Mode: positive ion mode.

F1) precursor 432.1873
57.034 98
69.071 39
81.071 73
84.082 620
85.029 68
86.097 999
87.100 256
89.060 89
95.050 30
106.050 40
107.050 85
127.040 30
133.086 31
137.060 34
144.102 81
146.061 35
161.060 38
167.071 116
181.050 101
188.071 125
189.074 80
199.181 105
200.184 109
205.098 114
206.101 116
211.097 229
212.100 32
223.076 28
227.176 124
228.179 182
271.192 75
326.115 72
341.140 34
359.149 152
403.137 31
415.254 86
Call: Peaks explained: 211.097 C11H15O4+, 188.071 C11H10NO2+, 181.050 C9H9O4+, 167.071 C9H11O3+. The ion is C19H30NO10+. Eluted at 681 s.

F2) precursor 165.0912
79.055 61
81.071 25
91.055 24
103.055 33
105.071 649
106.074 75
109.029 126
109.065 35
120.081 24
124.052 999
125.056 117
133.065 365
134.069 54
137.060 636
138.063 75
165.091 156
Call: Fragments: 137.060 C8H9O2+, 105.071 C8H9+. Likely formula C10H12O2 ([M+H]+, ion C10H13O2+). Eluted at 672 s.

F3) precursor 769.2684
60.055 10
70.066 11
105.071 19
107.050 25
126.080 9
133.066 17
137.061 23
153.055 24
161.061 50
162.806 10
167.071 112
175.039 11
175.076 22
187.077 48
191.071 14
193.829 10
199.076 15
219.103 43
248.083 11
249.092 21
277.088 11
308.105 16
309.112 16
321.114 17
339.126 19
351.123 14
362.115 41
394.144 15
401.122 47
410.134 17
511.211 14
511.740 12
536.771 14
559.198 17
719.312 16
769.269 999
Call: Likely formula C37H46O16 ([M+Na]+, ion C37H46NaO16+). Another ion of the same compound would help confirm this. Eluted at 676 s.

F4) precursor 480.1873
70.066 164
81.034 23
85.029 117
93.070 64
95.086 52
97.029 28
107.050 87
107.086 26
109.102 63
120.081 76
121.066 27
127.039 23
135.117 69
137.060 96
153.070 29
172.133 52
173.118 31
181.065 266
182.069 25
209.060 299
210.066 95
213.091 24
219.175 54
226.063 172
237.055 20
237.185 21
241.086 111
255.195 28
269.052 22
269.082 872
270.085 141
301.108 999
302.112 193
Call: Fragment formulas: 301.108 C17H17O5+, 269.082 C16H13O4+, 209.060 C14H9O2+. Likely formula C23H26O10 ([M+NH4]+, ion C23H30NO10+). Eluted at 673 s.

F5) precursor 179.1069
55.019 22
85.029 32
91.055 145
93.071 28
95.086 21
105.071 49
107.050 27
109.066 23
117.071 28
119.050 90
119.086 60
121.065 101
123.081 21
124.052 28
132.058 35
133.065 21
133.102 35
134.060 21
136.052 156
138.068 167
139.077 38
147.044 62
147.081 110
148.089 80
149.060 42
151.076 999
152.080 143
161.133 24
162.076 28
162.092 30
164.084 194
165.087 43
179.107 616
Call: Main product ions: 151.076 C9H11O2+, 147.081 C10H11O+, 121.065 C8H9O+, 119.086 C9H11+, 119.050 C8H7O+, 91.055 C7H7+. Likely formula C11H14O2 ([M+H]+, ion C11H15O2+). Eluted at 680 s.
Candidates for C11H14O2 [M+H]+, with the chance of each: Methyl isoeugenol, CC=Cc1ccc(OC)c(OC)c1: 38% | something else: 62%

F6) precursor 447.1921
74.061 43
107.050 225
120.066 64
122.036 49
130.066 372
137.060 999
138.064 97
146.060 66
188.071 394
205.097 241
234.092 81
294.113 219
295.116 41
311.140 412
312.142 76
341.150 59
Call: Fragment formulas: 311.140 C18H19N2O3+, 188.071 C11H10NO2+, 137.060 C8H9O2+, 130.066 C9H8N+. Likely formula C26H26N2O5 ([M+H]+, ion C26H27N2O5+). Eluted at 671 s.

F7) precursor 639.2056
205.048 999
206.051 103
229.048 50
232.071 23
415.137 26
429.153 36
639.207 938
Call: Likely formula C31H36O13 ([M+Na]+, ion C31H36NaO13+). Eluted at 670 s.

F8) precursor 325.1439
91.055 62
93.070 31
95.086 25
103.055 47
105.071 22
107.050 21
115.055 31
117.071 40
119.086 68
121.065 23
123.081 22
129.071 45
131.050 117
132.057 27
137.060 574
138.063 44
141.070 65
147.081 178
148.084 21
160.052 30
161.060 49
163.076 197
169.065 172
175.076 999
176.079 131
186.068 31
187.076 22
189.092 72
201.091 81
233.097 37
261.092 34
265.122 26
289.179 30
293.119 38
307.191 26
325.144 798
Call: Main product ions: 175.076 C11H11O2+, 163.076 C10H11O2+, 147.081 C10H11O+, 137.060 C8H9O2+. The ion is C20H21O4+. Eluted at 679 s.
Candidates for C20H22O5 [M+H-H2O]+, with the chance of each: COc1cc(C=CCOCC=Cc2ccc(O)c(OC)c2)ccc1O: 10% | COc1cc(C2CCc3cc(C=CCO)cc(OC)c3O2)ccc1O: 5% | something else: 85%

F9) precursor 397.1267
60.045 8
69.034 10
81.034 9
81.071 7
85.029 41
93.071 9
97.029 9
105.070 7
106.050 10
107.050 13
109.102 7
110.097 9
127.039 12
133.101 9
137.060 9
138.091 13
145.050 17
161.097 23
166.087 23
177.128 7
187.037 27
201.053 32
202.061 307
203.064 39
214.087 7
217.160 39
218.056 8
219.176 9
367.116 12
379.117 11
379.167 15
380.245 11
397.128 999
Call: Peaks explained: 201.053 C10H10NaO3+, 187.037 C9H8NaO3+, 85.029 C4H5O2+. Likely formula C20H22O7 ([M+Na]+, ion C20H22NaO7+). Eluted at 680 s.
Candidates for C20H22O7 [M+Na]+, with the chance of each: COc1cc(C(=O)C(CO)Oc2ccc(C=CCO)cc2OC)ccc1O (in silico): 18% | COc1cc(C2Oc3cc(C=CCO)cc(OC)c3OC2CO)ccc1O: 4% | something else: 78%

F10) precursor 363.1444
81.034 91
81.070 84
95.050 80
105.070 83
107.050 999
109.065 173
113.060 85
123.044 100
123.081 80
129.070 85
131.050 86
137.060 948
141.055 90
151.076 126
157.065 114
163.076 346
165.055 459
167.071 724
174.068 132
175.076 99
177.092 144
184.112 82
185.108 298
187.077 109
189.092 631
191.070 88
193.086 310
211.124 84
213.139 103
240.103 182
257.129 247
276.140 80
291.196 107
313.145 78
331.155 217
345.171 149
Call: Likely formula C19H22O7 ([M+H]+, ion C19H23O7+). Eluted at 680 s.

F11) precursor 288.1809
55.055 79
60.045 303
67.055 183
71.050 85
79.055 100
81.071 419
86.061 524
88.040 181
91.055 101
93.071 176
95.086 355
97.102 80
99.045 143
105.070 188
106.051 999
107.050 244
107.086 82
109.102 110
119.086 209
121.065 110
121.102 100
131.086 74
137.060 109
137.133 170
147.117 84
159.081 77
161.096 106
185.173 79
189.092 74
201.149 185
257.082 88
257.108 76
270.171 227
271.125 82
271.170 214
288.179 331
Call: Main product ions: 107.050 C7H7O+, 106.051 C3H8NO3+, 95.086 C7H11+, 86.061 C4H8NO+, 81.071 C6H9+, 60.045 C2H6NO+. Likely formula C14H25NO5 ([M+H]+, ion C14H26NO5+). Eluted at 678 s.

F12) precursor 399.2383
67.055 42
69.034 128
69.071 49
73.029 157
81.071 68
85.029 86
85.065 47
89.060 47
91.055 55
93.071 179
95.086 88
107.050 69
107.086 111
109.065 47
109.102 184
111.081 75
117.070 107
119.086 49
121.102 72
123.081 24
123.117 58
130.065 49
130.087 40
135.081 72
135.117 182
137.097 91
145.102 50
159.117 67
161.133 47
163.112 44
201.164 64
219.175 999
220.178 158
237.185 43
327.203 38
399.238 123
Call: Main product ions: 219.175 C15H23O+, 109.102 C8H13+. Likely formula C21H34O7 ([M+H]+, ion C21H35O7+). Likely class: Prenol lipids. Eluted at 673 s.

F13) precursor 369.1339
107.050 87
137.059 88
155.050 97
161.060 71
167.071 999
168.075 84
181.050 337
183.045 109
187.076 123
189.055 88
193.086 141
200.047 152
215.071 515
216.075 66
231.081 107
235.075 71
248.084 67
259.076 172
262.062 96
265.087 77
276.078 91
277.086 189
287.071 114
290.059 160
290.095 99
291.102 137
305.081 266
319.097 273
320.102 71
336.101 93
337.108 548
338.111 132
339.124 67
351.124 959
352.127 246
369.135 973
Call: The ion is C21H21O6+. Eluted at 680 s.

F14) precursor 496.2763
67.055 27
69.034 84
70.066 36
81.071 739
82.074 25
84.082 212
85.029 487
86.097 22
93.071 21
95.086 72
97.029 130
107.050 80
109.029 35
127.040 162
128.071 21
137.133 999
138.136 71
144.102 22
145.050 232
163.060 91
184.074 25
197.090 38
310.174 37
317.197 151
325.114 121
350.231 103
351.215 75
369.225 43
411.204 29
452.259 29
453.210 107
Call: Peaks explained: 137.133 C10H17+, 81.071 C6H9+. The ion is C22H42NO11+. Eluted at 677 s.

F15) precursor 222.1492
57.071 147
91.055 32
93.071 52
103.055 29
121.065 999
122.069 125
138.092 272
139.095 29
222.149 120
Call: Fragment formulas: 138.092 C8H12NO+, 121.065 C8H9O+. [M+H]+, C13H19NO2, CCCCC(=O)NCCc1ccc(O)cc1, C5:0 Tyramine [level 2]. Eluted at 679 s.

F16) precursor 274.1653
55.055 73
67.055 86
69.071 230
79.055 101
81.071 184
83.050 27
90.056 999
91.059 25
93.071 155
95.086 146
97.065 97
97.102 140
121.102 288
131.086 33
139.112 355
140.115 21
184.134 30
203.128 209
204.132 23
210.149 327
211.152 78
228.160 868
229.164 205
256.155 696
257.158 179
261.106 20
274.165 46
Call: Assigned ions: 256.155 C13H22NO4+, 228.160 C12H22NO3+, 90.056 C3H8NO2+. Likely formula C13H23NO5 ([M+H]+, ion C13H24NO5+). Eluted at 679 s.
Candidates for C13H23NO5 [M+H]+, with the chance of each: 10-(1-carboxyethylamino)-10-oxodecanoic acid, CC(NC(=O)CCCCCCCCC(=O)O)C(=O)O (in silico): 21% | something else: 79%

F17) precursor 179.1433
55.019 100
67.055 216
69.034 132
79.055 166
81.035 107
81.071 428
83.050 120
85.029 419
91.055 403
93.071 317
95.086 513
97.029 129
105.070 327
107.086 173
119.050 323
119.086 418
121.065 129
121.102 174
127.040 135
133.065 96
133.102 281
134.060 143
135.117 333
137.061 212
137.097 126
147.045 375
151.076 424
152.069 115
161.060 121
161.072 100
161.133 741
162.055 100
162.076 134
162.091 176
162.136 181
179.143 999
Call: Main product ions: 161.133 C12H17+, 119.086 C9H11+, 95.086 C7H11+, 81.071 C6H9+. The ion is best explained as C12H19O+. Eluted at 670 s.

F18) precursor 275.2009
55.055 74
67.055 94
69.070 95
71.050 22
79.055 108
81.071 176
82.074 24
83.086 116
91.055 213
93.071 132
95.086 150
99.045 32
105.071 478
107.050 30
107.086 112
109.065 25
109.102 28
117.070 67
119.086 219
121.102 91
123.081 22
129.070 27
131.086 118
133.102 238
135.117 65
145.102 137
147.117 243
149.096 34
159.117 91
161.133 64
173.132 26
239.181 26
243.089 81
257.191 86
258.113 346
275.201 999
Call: Fragments: 147.117 C11H15+, 133.102 C10H13+, 119.086 C9H11+, 105.071 C8H9+, 91.055 C7H7+, 81.071 C6H9+. The ion is C18H27O2+. Eluted at 674 s.

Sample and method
Source: Cyrtopodium glutiniferum
Mass spectrometer: Q Exactive Plus
Preparation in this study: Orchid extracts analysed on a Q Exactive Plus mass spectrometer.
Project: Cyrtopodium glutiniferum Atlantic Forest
